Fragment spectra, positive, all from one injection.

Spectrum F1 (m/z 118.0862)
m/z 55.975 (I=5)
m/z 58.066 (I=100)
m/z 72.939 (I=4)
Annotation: Ion formula C5H12NO2+; adduct and structure open. Confidence 0.98. Eluted at 5 s.

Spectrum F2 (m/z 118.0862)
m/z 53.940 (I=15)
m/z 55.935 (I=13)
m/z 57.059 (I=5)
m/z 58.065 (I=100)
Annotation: Ion formula C5H12NO2+; adduct and structure open. Confidence 1.00. Eluted at 11 s.

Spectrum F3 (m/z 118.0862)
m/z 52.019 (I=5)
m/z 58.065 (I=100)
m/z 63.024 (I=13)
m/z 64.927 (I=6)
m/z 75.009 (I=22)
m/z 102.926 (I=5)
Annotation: Ion formula C5H12NO2+; adduct and structure open. Confidence 0.94. Eluted at 23 s.

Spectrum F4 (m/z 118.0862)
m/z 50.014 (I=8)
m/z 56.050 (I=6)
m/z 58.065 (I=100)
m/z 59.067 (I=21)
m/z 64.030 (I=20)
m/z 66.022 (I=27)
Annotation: Ion formula C5H12NO2+; adduct and structure open. Confidence 0.97. Eluted at 34 s.

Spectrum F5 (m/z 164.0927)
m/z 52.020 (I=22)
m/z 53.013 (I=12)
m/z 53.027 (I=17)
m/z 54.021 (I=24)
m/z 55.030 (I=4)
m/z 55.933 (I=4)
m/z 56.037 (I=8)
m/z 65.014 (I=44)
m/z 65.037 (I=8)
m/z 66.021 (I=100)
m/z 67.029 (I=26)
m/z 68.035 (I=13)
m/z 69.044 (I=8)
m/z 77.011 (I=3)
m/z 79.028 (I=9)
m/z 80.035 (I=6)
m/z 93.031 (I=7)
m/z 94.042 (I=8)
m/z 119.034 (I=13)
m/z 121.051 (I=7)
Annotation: Ion formula C7H10N5+; adduct and structure open. Likely class: Imidazopyrimidines. Confidence 1.00. Eluted at 41 s.

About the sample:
Organism: Antarctic bacteria
Instrument: Agilent QTOF
Preparation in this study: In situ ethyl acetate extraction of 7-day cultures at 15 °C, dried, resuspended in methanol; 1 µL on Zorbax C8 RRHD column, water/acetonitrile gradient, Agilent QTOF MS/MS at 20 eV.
Project: Genomic and metabolomic analysis of Antarctic bacteria revealed culture and elicitation conditions for the production of antimicrobial compounds
